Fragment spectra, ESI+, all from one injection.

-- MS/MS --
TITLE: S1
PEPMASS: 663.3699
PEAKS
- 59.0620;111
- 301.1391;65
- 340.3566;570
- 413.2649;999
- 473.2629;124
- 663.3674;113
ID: No confident match or formula. It comes off at 306 s.

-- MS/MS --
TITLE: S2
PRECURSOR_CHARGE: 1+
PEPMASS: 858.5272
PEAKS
- 59.0626;158
- 184.0726;93
- 599.5126;60
- 643.4768;229
- 673.5201;999 "C45H69O4+ (C3H8NO6P lost)"
- 678.5070;931
- 702.5618;754
- 740.5181;42
- 784.4938;193 "C45H71NO8P+ (C3H6O2 lost)"
- 784.5840;67
ID: Lipid: PS 42:9 (C48H76NO10P, [M+H]+). Only the total of carbons and double bonds is known. It comes off at 307 s.

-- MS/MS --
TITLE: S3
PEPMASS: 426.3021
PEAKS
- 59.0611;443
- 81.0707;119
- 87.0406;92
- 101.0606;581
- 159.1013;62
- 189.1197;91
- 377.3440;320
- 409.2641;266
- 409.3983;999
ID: No annotation. It comes off at 321 s.

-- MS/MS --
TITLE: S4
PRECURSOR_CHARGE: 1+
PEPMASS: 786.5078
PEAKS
- 184.0727;196 "C5H15NO4P+"
- 601.5182;239 "C39H69O4+ (C6H4NO4P lost)"
- 645.4861;597 "C43H65O4+ (C2H8NO4P lost)"
- 704.5235;73 "C45H70NO5+ (H3O3P lost)"
- 728.5225;320
- 754.5393;999
- 786.5113;934 "C45H73NO8P+ precursor"
ID: Level 4: C45H73NO8P+. It comes off at 325 s.

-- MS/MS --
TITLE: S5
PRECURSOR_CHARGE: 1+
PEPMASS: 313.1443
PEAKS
- 91.0535;700 "C7H7+"
- 149.0228;999 "C8H5O3+ (C11H16O lost)"
- 205.0854;124 "C12H13O3+ (C7H8O lost)"
- 205.1024;47
- 309.1239;58
ID: Ion formula C19H21O4+; adduct and structure open. Confidence 1.00. It comes off at 326 s.

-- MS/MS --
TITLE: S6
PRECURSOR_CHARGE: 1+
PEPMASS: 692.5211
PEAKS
- 165.0917;60 "C10H13O2+"
- 184.0718;456
- 211.0962;31 "C11H15O4+"
- 279.1583;22 "C16H23O4+"
- 382.2842;20
- 414.2633;20 "C18H41NO7P+"
- 454.2961;28
- 463.3785;79
- 469.3207;20
- 469.3641;60 "C24H54O6P+"
- 498.3269;97
- 498.4102;26
- 523.4362;31 "C32H59O5+ (C5H16NO3P lost)"
- 540.4232;29
- 540.4420;20 "C35H58NO3+ (C2H17O5P lost)"
- 575.5054;289
- 692.5172;999 "C37H75NO8P+ precursor"
ID: Fragments are those of a phosphatidylcholine. Mass fits PC 29:0, C37H74NO8P, as [M+H]+. Only the total of carbons and double bonds is known. It comes off at 327 s.

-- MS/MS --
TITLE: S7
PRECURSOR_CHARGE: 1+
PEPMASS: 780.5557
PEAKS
- 184.0728;307 "C5H15NO4P+"
- 756.5554;194
- 778.0628;13
- 780.5527;999 "C44H79NO8P+ precursor"
ID: Lipid: PC 36:5 (C44H78NO8P, [M+H]+). It comes off at 339 s.

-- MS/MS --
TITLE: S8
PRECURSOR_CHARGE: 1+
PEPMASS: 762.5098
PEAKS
- 184.0726;215 "C5H15NO4P+"
- 577.5187;621 "C37H69O4+ (C6H4NO4P lost)"
- 621.4871;736 "C41H65O4+ (C2H8NO4P lost)"
- 699.5817;40
- 703.5706;51
- 704.5781;578
- 717.5896;394
- 762.5128;999 "C43H73NO8P+ precursor"
ID: Level 4: C43H73NO8P+. It comes off at 342 s.

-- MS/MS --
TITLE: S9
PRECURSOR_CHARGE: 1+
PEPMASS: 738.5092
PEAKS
- 184.0733;206 "C5H15NO4P+"
- 311.2588;71 "C19H35O3+"
- 597.4887;999 "C39H65O4+ (C2H8NO4P lost)"
- 651.5366;592
- 720.5330;146
ID: Ion formula C41H73NO8P+; adduct and structure open. Confidence 0.99. It comes off at 349 s.

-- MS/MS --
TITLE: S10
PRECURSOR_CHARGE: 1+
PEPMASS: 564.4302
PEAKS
- 57.0750;55
- 71.0855;72 "C5H11+"
- 120.9951;775 "C3H5O3S+"
- 167.1799;44 "C12H23+"
- 169.1943;40 "C12H25+"
- 193.0156;503
- 211.0255;179
- 289.1847;490 "C18H27NS+•"
- 361.2034;233
- 379.2156;271 "C18H35O6S+ (C12H27N lost)"
- 547.4031;885 "C30H59O6S+ (NH3 lost)"
- 547.4481;108
- 564.4305;999 "C30H62NO6S+ precursor"
ID: Ion formula C30H62NO6S+; adduct and structure open. Class: Carboxylic acids and derivatives. Confidence 0.98. It comes off at 351 s.

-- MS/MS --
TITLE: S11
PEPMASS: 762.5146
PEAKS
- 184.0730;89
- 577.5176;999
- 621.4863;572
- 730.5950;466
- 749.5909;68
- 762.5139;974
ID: Not annotated. It comes off at 352 s.

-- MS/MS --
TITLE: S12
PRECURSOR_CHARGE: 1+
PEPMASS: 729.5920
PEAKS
- 124.9991;37 "C2H6O4P+"
- 184.0724;458 "C5H15NO4P+"
- 184.8561;35
- 184.9621;23
- 185.0648;25
- 185.1672;22
- 706.5413;27
- 711.5824;100 "C41H80N2O5P+ (H2O lost)"
- 727.2691;49
- 729.5904;999 "C41H82N2O6P+ precursor"
ID: Fragments are those of a sphingomyelin. Mass fits SM 36:2;O2, C41H81N2O6P, as [M+H]+. It comes off at 354 s.

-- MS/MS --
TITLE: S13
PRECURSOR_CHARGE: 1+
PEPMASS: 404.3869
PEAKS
- 119.0887;55
- 133.1003;68 "C10H13+"
- 135.1153;98
- 147.1152;161
- 149.1322;41 "C11H17+"
- 161.1319;96 "C12H17+"
- 203.1747;43
- 215.1783;61 "C16H23+ (C11H27NO lost)"
- 287.2736;45 "C21H35+ (C6H15NO lost)"
- 369.3520;999 "C27H45+ (H2O + NH3 lost)"
ID: Ion formula C27H50NO+; adduct and structure open. Confidence 0.98. It comes off at 359 s.

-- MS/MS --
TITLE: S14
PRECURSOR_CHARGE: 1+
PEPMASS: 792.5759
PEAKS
- 603.5345;999 "C39H71O4+ (C3H12NO6P lost)"
- 623.5035;97
- 651.5281;49
- 734.5557;169
- 775.5488;90 "C42H80O10P+ (NH3 lost)"
- 792.5681;411 "C42H83NO10P+ precursor"
ID: Lipid: PG 36:2 (C42H79O10P, [M+NH4]+). Sum composition; the individual chains are not resolved. It comes off at 364 s.

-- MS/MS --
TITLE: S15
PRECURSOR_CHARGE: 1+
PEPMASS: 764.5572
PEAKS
- 184.0733;550 "C5H15NO4P+"
- 623.5034;999
- 732.5560;526
ID: Level 3: PC O-36:6 | C44H78NO7P | [M+H]+. Only the total of carbons and double bonds is known. It comes off at 365 s.

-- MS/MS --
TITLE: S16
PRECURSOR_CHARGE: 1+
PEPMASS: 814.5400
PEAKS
- 184.0730;53 "C5H15NO4P+"
- 628.5371;43
- 629.5469;485 "C41H73O4+ (C6H4NO4P lost)"
- 673.5189;708 "C45H69O4+ (C2H8NO4P lost)"
- 808.5754;71
- 809.5829;503
- 814.5436;999 "C47H77NO8P+ precursor"
ID: Formula only (level 4): ion C47H77NO8P+; adduct uncertain. It comes off at 365 s.

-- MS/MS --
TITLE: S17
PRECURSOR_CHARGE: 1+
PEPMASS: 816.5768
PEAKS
- 184.0730;189 "C5H15NO4P+"
- 341.3049;45 "C21H41O3+"
- 627.5352;500 "C41H71O4+ (C3H12NO6P lost)"
- 629.5486;503 "C41H73O4+ (C3H10NO6P lost)"
- 630.5526;44
- 631.5566;218
- 673.5201;753 "C41H72NO4P+•"
- 674.5203;50
- 675.5261;430
- 758.5706;999 "C42H81NO8P+ (C2H2O2 lost)"
- 782.5712;53
- 783.5765;50
- 799.5497;56 "C44H80O10P+ (NH3 lost)"
- 809.5837;93
- 814.5468;592
ID: Level 4: C44H83NO10P+. It comes off at 366 s.

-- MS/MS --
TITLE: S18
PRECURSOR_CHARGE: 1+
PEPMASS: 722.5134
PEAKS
- 184.0734;220 "C5H15NO4P+"
- 359.2587;321 "C23H35O3+"
- 364.2625;175
- 482.2675;27 "C25H41NO6P+"
- 575.5045;625 "C37H67O4+ (C4H6NO3P lost)"
- 581.4933;115 "C39H65O3+ (C2H8NO4P lost)"
- 716.5574;582
- 722.5145;999 "C41H73NO7P+ precursor"
ID: Ion formula C41H73NO7P+; adduct and structure open. Class: Glycerophospholipids. Confidence 0.99. It comes off at 377 s.

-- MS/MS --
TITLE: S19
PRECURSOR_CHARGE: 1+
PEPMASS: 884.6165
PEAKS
- 184.0725;172 "C5H15NO4P+"
- 699.5341;15
- 728.5631;48 "C48H74NO4+ (C4H13O4P lost)"
- 773.5933;8
- 782.5669;60
- 811.6009;14 "C50H84O6P+ (C2H3NO2 lost)"
- 820.5865;51 "C47H83NO8P+ (C5H4 lost)"
- 869.5745;77
- 878.5701;152
- 884.6155;999 "C52H87NO8P+ precursor"
ID: Lipid: PC 44:9 (C52H86NO8P, [M+H]+). It comes off at 384 s.

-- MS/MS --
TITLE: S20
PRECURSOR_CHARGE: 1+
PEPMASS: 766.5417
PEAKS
- 184.0729;241 "C5H15NO4P+"
- 339.2901;175 "C21H39O3+"
- 625.5187;999 "C41H69O4+ (C2H8NO4P lost)"
- 753.5882;85
ID: Ion formula C43H77NO8P+; adduct and structure open. Class: Glycerophospholipids. Confidence 1.00. It comes off at 385 s.

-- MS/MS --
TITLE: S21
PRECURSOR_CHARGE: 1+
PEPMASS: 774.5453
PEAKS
- 385.2747;524 "C25H37O3+"
- 390.2778;267
- 508.2841;39 "C27H43NO6P+"
- 633.5265;160 "C43H69O3+ (C2H8NO4P lost)"
- 756.5330;22 "C45H75NO6P+ (H2O lost)"
- 760.5836;33
- 770.5887;22
- 774.5442;999 "C45H77NO7P+ precursor"
ID: Ion formula C45H77NO7P+; adduct and structure open. Class: Glycerophospholipids. Confidence 1.00. It comes off at 393 s.

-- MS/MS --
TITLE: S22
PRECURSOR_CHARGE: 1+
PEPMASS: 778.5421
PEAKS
- 385.2750;664 "C25H37O3+"
- 390.2780;267
- 633.5270;183
- 637.5194;477 "C42H69O4+ (C2H8NO4P lost)"
- 774.5459;999
- 778.5410;504 "C44H77NO8P+ precursor"
ID: Level 3: PE 39:6 | C44H76NO8P | [M+H]+. Only the total of carbons and double bonds is known. It comes off at 394 s.

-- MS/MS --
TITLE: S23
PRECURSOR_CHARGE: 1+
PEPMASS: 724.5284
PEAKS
- 203.1797;69 "C15H23+"
- 266.2848;62 "C18H36N+"
- 269.2271;60 "C20H29+"
- 279.2689;74 "C19H35O+"
- 361.2742;999 "C23H37O3+"
- 364.2617;700
- 438.2999;45 "C21H45NO6P+"
- 484.2843;144 "C25H43NO6P+"
- 583.5090;472 "C39H67O3+ (C2H8NO4P lost)"
- 706.5183;81 "C41H73NO6P+ (H2O lost)"
- 724.5282;952 "C41H75NO7P+ precursor"
ID: Ion formula C41H75NO7P+; adduct and structure open. Confidence 1.00. It comes off at 394 s.

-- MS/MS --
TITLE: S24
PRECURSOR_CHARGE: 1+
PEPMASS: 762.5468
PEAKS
- 124.9999;55 "C2H6O4P+"
- 184.0733;999 "C5H15NO4P+"
- 185.0758;444
- 186.0776;225
- 760.1660;100
ID: [M+H]+ of PC O-36:7, C44H76NO7P (rule-based lipid annotation). It comes off at 395 s.

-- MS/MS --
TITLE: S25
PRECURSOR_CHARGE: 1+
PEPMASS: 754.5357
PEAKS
- 327.2887;95 "C20H39O3+"
- 388.2954;81 "C21H43NO3P+"
- 389.2928;51
- 610.5287;49 "C37H73NO3P+ (C5H4O5 lost)"
- 611.5274;70
- 611.5558;51
- 612.5344;512 "C40H70NO3+ (C2H7O5P lost)"
- 613.5208;999 "C40H69O4+ (C2H8NO4P lost)"
- 722.5190;123
- 754.5444;982 "C42H77NO8P+ precursor"
ID: [M+H]+ of PE 37:4, C42H76NO8P (rule-based lipid annotation). It comes off at 398 s.

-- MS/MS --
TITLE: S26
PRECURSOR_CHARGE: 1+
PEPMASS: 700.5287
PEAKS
- 279.2691;23 "C19H35O+"
- 337.2748;504 "C21H37O3+"
- 364.2623;243
- 460.2823;37 "C23H43NO6P+"
- 551.5054;405
- 559.5100;140 "C37H67O3+ (C2H8NO4P lost)"
- 692.5251;185
- 700.5299;999 "C39H75NO7P+ precursor"
ID: Likely formula C39H74NO7P ([M+H]+, ion C39H75NO7P+). Class: Glycerophospholipids. Confidence 0.99. It comes off at 400 s.

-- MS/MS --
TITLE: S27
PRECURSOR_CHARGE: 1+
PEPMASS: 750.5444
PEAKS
- 203.1792;32 "C15H23+"
- 269.2258;28 "C20H29+"
- 279.2685;26 "C19H35O+"
- 292.3000;26 "C20H38N+"
- 337.2754;45
- 361.2737;615 "C23H37O3+"
- 364.2617;273
- 387.2895;533 "C25H39O3+"
- 390.2769;429
- 484.2834;77 "C25H43NO6P+"
- 510.2981;49 "C27H45NO6P+"
- 609.5248;554 "C41H69O3+ (C2H8NO4P lost)"
- 700.5308;97 "C39H75NO7P+ (C4H2 lost)"
- 732.5338;63 "C43H75NO6P+ (H2O lost)"
- 748.1563;29
- 750.5447;999 "C43H77NO7P+ precursor"
ID: Likely formula C43H76NO7P ([M+H]+, ion C43H77NO7P+). Confidence 0.97. It comes off at 400 s.

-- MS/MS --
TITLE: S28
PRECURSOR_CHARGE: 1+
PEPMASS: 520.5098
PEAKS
- 252.2679;84 "C17H34N+"
- 264.2684;859 "C18H34N+"
- 282.2786;117 "C18H36NO+"
- 502.4989;110 "C34H64NO+ (H2O lost)"
- 520.5089;999 "C34H66NO2+ precursor"
ID: Ion formula C34H66NO2+; adduct and structure open. Class: Sphingolipids. Confidence 1.00. It comes off at 405 s.

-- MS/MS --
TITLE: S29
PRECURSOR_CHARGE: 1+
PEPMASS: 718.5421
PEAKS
- 184.0732;306 "C5H15NO4P+"
- 264.2689;48 "C18H34N+"
- 520.5099;52 "C34H66NO2+ (C5H11O6P lost)"
- 577.5181;999 "C37H69O4+ (C2H8NO4P lost)"
ID: Ion formula C39H77NO8P+; adduct and structure open. Confidence 1.00. It comes off at 405 s.

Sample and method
Organism or sample type: Mus musculus
Sex: female
Method: QTOF positive mode
Material: retinal tissue
Time: 1 year old
Genotype: ABCA1/ABCG1 double knockout, RPE specific (Tyrosinase Cre)
Project: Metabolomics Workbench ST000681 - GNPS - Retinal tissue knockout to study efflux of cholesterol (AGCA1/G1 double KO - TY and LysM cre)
Keywords: Metabolomics Workbench, ST000681, MS analysis
